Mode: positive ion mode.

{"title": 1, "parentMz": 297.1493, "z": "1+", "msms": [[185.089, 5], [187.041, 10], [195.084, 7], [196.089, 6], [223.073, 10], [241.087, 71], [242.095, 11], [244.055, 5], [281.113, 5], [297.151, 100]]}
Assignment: Ion formula C19H21O3+; adduct and structure open. (p = 0.93). Eluted at 7.9 min.
Peak assignments: 187.041: C11H7O3+ | 241.087: C15H13O3+ | 297.151: precursor

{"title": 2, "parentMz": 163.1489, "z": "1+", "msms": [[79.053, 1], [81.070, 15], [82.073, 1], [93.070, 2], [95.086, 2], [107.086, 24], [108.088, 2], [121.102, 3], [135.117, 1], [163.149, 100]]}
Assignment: Ion formula C12H19+; adduct and structure open. (p = 1.00). Eluted at 8.0 min.
Peak assignments: 79.053: C6H7+ | 81.070: C6H9+ | 93.070: C7H9+ | 95.086: C7H11+ | 107.086: C8H11+ | 121.102: C9H13+ | 135.117: C10H15+ | 163.149: precursor

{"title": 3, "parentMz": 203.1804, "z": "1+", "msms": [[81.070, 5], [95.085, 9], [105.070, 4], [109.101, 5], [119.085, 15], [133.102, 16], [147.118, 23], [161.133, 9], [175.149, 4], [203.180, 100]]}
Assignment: Ion formula C15H23+; adduct and structure open. (p = 1.00). Eluted at 8.0 min.
Peak assignments: 81.070: C6H9+ | 95.085: C7H11+ | 105.070: C8H9+ | 109.101: C8H13+ | 119.085: C9H11+ | 133.102: C10H13+ | 147.118: C11H15+ | 161.133: C12H17+ | 175.149: C13H19+ | 203.180: precursor

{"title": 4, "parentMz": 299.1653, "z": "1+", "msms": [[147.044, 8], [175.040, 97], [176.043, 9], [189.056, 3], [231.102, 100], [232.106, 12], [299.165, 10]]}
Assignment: Ion formula C19H23O3+; adduct and structure open. (p = 1.00). Eluted at 8.1 min.
Peak assignments: 147.044: C9H7O2+ | 175.040: C10H7O3+ | 231.102: C14H15O3+ | 299.165: precursor

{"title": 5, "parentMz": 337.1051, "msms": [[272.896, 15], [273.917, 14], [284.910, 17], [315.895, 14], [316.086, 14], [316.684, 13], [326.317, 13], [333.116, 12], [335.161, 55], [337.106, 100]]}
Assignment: Unassigned. Eluted at 8.6 min.

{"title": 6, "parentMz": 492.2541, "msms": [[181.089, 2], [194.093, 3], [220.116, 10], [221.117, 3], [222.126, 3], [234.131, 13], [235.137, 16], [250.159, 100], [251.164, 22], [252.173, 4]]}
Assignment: Unknown. Eluted at 9.2 min.

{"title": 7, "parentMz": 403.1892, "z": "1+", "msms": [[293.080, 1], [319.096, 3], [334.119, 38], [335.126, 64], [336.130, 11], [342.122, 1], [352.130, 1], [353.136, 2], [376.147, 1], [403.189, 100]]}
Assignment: C24H28NaO4+; most likely C24H28O4 as [M+Na]+. No structure assigned. (p = 0.98). Eluted at 9.3 min.
Structure candidates for C24H28O4 [M+Na]+, most likely first: 0.26 Ponfolin, C=CC(C)(C)Oc1c2c(c(C(C)(C)C=C)c3oc(=O)ccc13)OC(C)(C)C=C2 | 0.04 Clausarin, C=CC(C)(C)c1cc2c(O)c3c(c(C(C)(C)C=C)c2oc1=O)OC(C)(C)C=C3 | 0.70 other
Peak assignments: 319.096: C18H16NaO4+ | 335.126: C19H20NaO4+ | 403.189: precursor

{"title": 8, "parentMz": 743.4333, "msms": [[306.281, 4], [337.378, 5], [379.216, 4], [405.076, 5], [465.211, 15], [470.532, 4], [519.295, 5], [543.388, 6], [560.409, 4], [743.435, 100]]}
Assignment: Unknown. Eluted at 9.4 min.

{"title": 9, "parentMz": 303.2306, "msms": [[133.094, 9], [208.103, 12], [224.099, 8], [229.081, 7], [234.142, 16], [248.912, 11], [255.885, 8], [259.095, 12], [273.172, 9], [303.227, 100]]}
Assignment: Not annotated. Eluted at 9.6 min.

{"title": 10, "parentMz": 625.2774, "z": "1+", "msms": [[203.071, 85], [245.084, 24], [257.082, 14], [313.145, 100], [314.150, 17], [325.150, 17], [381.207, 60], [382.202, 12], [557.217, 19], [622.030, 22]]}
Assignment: Ion formula C38H41O8+; adduct and structure open. (p = 1.00). Eluted at 9.6 min.
Peak assignments: 203.071: C12H11O3+ | 245.084: C14H13O4+ | 257.082: C15H13O4+ | 313.145: C19H21O4+ | 381.207: C24H29O4+ | 557.217: C33H33O8+

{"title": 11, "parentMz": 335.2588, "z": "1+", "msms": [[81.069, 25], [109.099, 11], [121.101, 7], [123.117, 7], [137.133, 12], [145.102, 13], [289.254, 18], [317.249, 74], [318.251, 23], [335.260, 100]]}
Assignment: Ion formula C21H35O3+; adduct and structure open. (p = 0.99). Eluted at 9.7 min.
Peak assignments: 81.069: C6H9+ | 121.101: C9H13+ | 123.117: C9H15+ | 137.133: C10H17+ | 145.102: C11H13+ | 289.254: C20H33O+ | 317.249: C21H33O2+ | 335.260: precursor

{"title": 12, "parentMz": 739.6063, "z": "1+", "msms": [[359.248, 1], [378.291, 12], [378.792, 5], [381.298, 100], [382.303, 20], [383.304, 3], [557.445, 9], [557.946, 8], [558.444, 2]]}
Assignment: Ion formula C42H84NaO8+; adduct and structure open. (p = 0.97). Eluted at 10.4 min.

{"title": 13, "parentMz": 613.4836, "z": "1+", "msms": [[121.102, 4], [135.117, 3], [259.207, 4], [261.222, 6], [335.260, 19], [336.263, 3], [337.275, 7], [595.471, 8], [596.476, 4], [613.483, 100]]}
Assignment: C39H65O5+; most likely C39H64O5 as [M+H]+. No structure assigned. Likely class: Glycerolipids. (p = 0.93). Eluted at 11.2 min.
Peak assignments: 121.102: C9H13+ | 135.117: C10H15+ | 259.207: C18H27O+ | 261.222: C18H29O+ | 335.260: C21H35O3+ | 337.275: C21H37O3+ | 595.471: C39H63O4+ | 613.483: precursor

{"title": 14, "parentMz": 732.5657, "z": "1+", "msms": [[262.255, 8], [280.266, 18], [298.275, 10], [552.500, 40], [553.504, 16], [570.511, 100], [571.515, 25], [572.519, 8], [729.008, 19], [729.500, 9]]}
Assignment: C40H78NO10+; most likely C40H77NO10 as [M+H]+. No structure assigned. Likely class: Sphingolipids. (p = 0.96). Eluted at 11.3 min.
Peak assignments: 262.255: C18H32N+ | 280.266: C18H34NO+ | 298.275: C18H36NO2+ | 552.500: C34H66NO4+ | 570.511: C34H68NO5+

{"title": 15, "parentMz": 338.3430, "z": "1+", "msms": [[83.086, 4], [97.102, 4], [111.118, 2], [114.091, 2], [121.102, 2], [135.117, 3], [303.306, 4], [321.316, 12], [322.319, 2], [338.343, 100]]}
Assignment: C22H43NO, seen as [M+H]+: FA 22:1 amide. The chain is known only by its carbons and double bonds. Class: fatty acid amide. Eluted at 11.4 min.
Peak assignments: 83.086: C6H11+ | 97.102: C7H13+ | 111.118: C8H15+ | 114.091: C6H12NO+ | 121.102: C9H13+ | 135.117: C10H15+ | 303.306: C22H39+ | 321.316: C22H41O+ | 338.343: precursor

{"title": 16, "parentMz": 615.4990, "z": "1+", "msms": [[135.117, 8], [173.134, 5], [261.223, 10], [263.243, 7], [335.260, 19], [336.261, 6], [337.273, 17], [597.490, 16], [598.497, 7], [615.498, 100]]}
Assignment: Ion formula probably C39H67O5+. Eluted at 11.7 min.
Peak assignments: 135.117: C10H15+ | 173.134: C13H17+ | 261.223: C18H29O+ | 335.260: C21H35O3+ | 337.273: C21H37O3+ | 597.490: C39H65O4+ | 615.498: precursor

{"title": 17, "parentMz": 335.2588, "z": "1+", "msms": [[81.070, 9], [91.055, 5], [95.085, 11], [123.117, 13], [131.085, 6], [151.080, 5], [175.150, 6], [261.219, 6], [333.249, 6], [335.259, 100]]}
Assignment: Ion formula C21H35O3+; adduct and structure open. Possibly formed in the source. (p = 0.97). Eluted at 12.1 min.
Peak assignments: 81.070: C6H9+ | 91.055: C7H7+ | 95.085: C7H11+ | 123.117: C9H15+ | 131.085: C10H11+ | 175.150: C13H19+ | 335.259: precursor

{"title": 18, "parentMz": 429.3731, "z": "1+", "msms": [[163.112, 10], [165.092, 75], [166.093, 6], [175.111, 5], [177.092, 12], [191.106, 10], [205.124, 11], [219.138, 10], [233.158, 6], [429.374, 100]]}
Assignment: Ion formula C29H49O2+; adduct and structure open. (p = 0.98). Eluted at 12.5 min.
Structure candidates for C29H48O2 [M+H]+, most likely first: 0.26 Cc1c(C)c2c(c(C)c1O)CCC(C)(C=CCC(C)CCCC(C)CCCC(C)C)O2 | 0.74 other
Peak assignments: 163.112: C11H15O+ | 165.092: C10H13O2+ | 175.111: C12H15O+ | 177.092: C11H13O2+ | 191.106: C12H15O2+ | 205.124: C13H17O2+ | 219.138: C14H19O2+ | 429.374: precursor

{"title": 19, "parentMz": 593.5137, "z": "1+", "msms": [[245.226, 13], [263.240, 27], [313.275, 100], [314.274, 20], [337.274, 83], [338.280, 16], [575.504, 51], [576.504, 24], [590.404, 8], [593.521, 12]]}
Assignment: C37H69O5+; most likely C37H68O5 as [M+H]+. No structure assigned. Likely class: Glycerolipids. (p = 0.96). Eluted at 12.6 min.
Peak assignments: 245.226: C18H29+ | 263.240: C18H31O+ | 313.275: C19H37O3+ | 337.274: C21H37O3+ | 575.504: C37H67O4+ | 593.521: precursor

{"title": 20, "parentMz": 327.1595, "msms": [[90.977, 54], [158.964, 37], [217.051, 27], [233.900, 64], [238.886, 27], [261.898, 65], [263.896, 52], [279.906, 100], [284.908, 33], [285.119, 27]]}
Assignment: No confident match or formula. Eluted at 12.9 min.

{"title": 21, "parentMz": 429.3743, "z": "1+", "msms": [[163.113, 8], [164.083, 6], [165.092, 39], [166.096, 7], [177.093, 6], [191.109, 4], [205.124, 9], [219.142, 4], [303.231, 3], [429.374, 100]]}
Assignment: Ion formula C29H49O2+; adduct and structure open. Likely class: Prenol lipids. (p = 0.98). Eluted at 13.4 min.
Structure candidates for C29H48O2 [M+H]+, most likely first: 0.26 Cc1c(C)c2c(c(C)c1O)CCC(C)(C=CCC(C)CCCC(C)CCCC(C)C)O2 | 0.74 other
Peak assignments: 163.113: C11H15O+ | 165.092: C10H13O2+ | 177.093: C11H13O2+ | 191.109: C12H15O2+ | 205.124: C13H17O2+ | 303.231: C20H31O2+ | 429.374: precursor

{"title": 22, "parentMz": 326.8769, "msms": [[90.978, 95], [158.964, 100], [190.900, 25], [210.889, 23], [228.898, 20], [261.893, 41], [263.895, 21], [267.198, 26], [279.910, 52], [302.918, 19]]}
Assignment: No annotation. Eluted at 14.1 min.

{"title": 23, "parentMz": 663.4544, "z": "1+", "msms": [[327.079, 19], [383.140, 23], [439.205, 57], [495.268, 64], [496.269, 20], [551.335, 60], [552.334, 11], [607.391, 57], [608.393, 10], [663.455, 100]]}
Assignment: C42H63O4P, seen as [M+H]+. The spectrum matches Tris(2,4-di-tert-butylphenyl)phosphate, CC(C)(C)c1ccc(OP(=O)(Oc2ccc(C(C)(C)C)cc2C(C)(C)C)Oc2ccc(C(C)(C)C)cc2C(C)(C)C)c(C(C)(C)C)c1 (MSI level 2). Belongs to Organic acids and derivatives / Organic phosphoric acids and derivatives. Eluted at 14.3 min.
Peak assignments: 383.140: C22H24O4P+ | 439.205: C26H32O4P+ | 495.268: C30H40O4P+ | 551.335: C34H48O4P+ | 607.391: C38H56O4P+ | 663.455: precursor

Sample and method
Organism or sample type: Citrus sinensis
Instrument: maXis 4G
Preparation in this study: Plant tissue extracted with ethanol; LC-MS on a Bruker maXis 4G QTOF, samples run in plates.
Strain: Hamlin
Health: Survivor
Genotype: rootstock: Swingle
Material: Leaf
Hlb disease rating: 1
Study: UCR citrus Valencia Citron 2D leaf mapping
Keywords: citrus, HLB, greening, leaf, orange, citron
